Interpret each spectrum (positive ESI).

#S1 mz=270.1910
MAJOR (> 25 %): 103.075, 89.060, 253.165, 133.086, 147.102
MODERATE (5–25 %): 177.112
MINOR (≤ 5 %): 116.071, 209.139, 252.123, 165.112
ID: [M+NH4]+ of C11H24O6: 2,5,8,11,14-Pentaoxahexadecan-16-ol, COCCOCCOCCOCCOCCO. Class: Organooxygen compounds. Confidence 0.95. Elutes at 3.3 min.
Chance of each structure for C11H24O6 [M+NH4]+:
  2,5,8,11,14-Pentaoxahexadecan-16-ol, COCCOCCOCCOCCOCCO: 0.95
  other: 0.05

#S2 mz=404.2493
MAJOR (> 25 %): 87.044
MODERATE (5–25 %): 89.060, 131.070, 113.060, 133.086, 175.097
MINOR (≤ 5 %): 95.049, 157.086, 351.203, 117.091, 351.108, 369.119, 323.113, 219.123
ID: Ion formula C16H38NO10+; adduct and structure open. This ion alone may not settle the call. Confidence 0.94. Elutes at 3.3 min.

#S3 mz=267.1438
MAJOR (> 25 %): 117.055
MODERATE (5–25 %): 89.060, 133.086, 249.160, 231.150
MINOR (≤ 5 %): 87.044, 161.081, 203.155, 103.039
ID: Ion C11H23O7+, likely [M+H]+ of C11H22O7; structure open. Class: Carboxylic acids and derivatives. Confidence 0.99. Elutes at 3.4 min.
Chance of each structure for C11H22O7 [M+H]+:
  COC(=O)COCCOCCOCCOCCO: 0.22
  other: 0.78

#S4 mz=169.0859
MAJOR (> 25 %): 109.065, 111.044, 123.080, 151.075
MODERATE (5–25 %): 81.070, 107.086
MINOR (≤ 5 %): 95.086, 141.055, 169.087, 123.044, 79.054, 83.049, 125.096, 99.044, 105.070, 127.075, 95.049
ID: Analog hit: 3-hydroxy-4,6-nonadienoic acid | CCC=CC=CC(O)CC(=O)O | [M+H-H2O]+ | delta +15.9949 | +O. Ion formula C9H13O3+. The scaffold is a hypothesis. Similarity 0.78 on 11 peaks. Elutes at 3.4 min.

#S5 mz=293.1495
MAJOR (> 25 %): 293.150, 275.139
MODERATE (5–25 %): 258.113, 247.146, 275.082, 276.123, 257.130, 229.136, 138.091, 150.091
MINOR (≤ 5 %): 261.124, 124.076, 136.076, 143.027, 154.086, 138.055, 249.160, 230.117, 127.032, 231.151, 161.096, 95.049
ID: Ion formula C15H21N2O4+; adduct and structure open. Confidence 1.00. Elutes at 3.4 min.

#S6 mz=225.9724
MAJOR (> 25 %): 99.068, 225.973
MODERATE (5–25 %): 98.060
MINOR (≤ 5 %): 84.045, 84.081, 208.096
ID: No annotation. Elutes at 3.4 min.

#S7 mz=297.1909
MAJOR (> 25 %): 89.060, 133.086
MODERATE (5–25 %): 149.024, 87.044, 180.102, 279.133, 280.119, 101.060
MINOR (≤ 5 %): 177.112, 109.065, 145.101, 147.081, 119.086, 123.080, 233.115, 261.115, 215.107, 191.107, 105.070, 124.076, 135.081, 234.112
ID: Ion C13H29O7+, likely [M+H]+ of C13H28O7; structure open. Class: Organooxygen compounds. Confidence 0.96. Elutes at 3.4 min.

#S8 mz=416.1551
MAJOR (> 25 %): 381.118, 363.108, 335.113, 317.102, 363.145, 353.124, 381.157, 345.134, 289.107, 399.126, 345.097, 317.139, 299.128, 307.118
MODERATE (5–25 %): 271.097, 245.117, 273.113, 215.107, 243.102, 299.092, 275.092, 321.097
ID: Ion C18H26NO10+, likely [M+NH4]+ of C18H22O10; structure open. Confidence 0.98. Elutes at 3.5 min.

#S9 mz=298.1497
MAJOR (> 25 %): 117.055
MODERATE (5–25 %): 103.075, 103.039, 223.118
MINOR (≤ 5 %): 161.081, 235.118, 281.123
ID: Ion formula C11H24NO8+; adduct and structure open. Class: Carboxylic acids and derivatives. Confidence 1.00. Elutes at 3.5 min.

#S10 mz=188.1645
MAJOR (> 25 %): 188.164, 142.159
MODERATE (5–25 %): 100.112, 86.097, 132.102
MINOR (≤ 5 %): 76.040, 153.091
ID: Ion C10H22NO2+, likely [M+H]+ of C10H21NO2; structure open. Class: Carboxylic acids and derivatives. Confidence 0.99. Elutes at 3.5 min.
Chance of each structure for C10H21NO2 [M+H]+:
  2-(dibutylamino)acetic acid, CCCCN(CCCC)CC(=O)O: 0.36
  other: 0.64

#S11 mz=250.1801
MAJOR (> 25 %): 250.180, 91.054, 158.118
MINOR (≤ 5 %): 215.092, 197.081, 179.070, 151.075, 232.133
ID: Ion C15H24NO2+, likely [M]+ of C15H24NO2; structure open. Confidence 0.90. Elutes at 3.6 min.
Chance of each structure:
  C[N+](C)(CCCCCC(=O)O)Cc1ccccc1 as [M]+ (in silico): 0.21
  8-(benzylamino)octanoic acid, O=C(O)CCCCCCCNCc1ccccc1 as [M+H]+: 0.03
  other: 0.76

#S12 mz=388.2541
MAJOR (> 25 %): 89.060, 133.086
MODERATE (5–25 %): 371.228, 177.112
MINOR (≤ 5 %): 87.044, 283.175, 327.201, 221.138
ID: [M+NH4]+ of C16H34O9: Octaethylene glycol, OCCOCCOCCOCCOCCOCCOCCOCCO. Class: Organooxygen compounds. Confidence 0.91. Elutes at 3.6 min.
Chance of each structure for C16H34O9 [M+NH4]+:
  Octaethylene glycol, OCCOCCOCCOCCOCCOCCOCCOCCO: 0.91
  other: 0.09

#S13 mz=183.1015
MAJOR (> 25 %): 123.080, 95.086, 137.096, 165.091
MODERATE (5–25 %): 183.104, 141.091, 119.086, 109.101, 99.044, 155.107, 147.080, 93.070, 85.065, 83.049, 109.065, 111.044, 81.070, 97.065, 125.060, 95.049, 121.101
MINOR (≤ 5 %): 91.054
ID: Ion formula C10H15O3+; adduct and structure open. Confidence 1.00. Elutes at 3.6 min.

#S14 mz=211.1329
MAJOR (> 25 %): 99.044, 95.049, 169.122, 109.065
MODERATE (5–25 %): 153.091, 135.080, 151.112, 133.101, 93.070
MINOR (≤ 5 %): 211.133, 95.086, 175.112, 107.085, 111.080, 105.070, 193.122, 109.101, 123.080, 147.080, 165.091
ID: Ion formula C12H19O3+; adduct and structure open. Confidence 1.00. Elutes at 3.6 min.

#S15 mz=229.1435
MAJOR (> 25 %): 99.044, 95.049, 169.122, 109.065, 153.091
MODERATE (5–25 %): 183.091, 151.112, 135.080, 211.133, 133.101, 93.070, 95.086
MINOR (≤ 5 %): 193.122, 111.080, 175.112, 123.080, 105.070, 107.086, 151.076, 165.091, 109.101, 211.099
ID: Ion C12H21O4+, likely [M+H]+ of C12H20O4; structure open. Confidence 0.96. Elutes at 3.6 min.

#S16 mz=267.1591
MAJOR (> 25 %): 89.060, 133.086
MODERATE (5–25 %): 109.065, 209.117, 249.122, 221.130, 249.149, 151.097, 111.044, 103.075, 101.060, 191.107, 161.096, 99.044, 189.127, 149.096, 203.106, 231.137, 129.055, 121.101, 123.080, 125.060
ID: Ion formula C15H23O4+; adduct and structure open. Confidence 0.99. Elutes at 3.7 min.

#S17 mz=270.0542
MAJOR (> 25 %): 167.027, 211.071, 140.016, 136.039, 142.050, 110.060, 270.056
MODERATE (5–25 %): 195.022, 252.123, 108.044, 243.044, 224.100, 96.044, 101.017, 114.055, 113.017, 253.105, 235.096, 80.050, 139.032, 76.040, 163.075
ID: Ion C10H12N3O4S+, likely [M+H]+ of C10H11N3O4S; structure open. Class: Carboxylic acids and derivatives. Confidence 0.72. Elutes at 3.7 min.

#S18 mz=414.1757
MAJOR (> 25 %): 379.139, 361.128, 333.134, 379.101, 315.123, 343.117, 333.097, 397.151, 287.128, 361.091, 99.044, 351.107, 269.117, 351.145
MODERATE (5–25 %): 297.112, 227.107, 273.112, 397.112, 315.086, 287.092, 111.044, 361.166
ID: Ion C19H28NO9+, likely [M+NH4]+ of C19H24O9; structure open. Confidence 0.98. Elutes at 3.7 min.

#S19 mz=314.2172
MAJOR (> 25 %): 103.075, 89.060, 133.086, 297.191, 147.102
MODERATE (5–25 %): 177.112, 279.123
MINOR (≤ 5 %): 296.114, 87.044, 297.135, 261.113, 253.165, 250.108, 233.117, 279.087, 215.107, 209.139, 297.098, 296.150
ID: Ion C13H32NO7+, likely [M+NH4]+ of C13H28O7; structure open. Confidence 1.00. Elutes at 3.7 min.
Chance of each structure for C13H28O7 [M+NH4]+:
  hexaethylene glycol monomethyl ether, COCCOCCOCCOCCOCCOCCO: 0.46
  other: 0.54

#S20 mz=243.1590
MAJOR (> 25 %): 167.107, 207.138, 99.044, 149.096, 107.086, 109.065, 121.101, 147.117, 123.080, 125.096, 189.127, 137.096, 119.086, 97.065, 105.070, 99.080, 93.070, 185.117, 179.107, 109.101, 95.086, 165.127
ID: Ion C13H23O4+, likely [M+H]+ of C13H22O4; structure open. Confidence 0.85. Elutes at 3.7 min.

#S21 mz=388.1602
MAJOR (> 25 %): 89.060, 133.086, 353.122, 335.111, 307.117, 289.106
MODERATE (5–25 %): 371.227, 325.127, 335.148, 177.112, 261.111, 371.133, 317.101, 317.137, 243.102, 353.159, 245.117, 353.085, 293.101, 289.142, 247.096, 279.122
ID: Ion C17H26NO9+, likely [M+NH4]+ of C17H22O9; structure open. Confidence 0.99. Elutes at 3.7 min.

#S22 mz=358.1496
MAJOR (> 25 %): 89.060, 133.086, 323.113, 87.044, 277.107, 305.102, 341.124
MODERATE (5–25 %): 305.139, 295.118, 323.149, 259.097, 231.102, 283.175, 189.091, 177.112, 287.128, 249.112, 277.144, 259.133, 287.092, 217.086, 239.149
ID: Ion formula C16H24NO8+; adduct and structure open. Confidence 1.00. Elutes at 3.7 min.

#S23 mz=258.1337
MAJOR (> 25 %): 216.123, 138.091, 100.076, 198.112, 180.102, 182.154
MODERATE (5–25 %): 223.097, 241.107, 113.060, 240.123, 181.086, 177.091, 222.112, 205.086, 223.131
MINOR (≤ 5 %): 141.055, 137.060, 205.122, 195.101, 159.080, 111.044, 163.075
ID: Ion formula C12H20NO5+; adduct and structure open. Confidence 0.97. Elutes at 3.7 min.

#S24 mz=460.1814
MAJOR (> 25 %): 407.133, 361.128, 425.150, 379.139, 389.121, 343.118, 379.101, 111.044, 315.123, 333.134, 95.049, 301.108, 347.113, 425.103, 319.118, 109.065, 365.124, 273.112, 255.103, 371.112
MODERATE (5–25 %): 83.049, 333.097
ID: Ion formula C20H30NO11+; adduct and structure open. Confidence 0.99. Elutes at 3.7 min.

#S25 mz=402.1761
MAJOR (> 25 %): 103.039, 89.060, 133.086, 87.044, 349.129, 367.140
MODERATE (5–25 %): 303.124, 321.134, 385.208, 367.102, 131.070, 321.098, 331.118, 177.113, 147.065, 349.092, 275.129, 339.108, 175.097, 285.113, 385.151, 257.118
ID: Tentative composition C18H28NO9+. Confidence 0.60. Elutes at 3.7 min.

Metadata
Source given for the study: environmental samples
Instrument: Q Exactive
Study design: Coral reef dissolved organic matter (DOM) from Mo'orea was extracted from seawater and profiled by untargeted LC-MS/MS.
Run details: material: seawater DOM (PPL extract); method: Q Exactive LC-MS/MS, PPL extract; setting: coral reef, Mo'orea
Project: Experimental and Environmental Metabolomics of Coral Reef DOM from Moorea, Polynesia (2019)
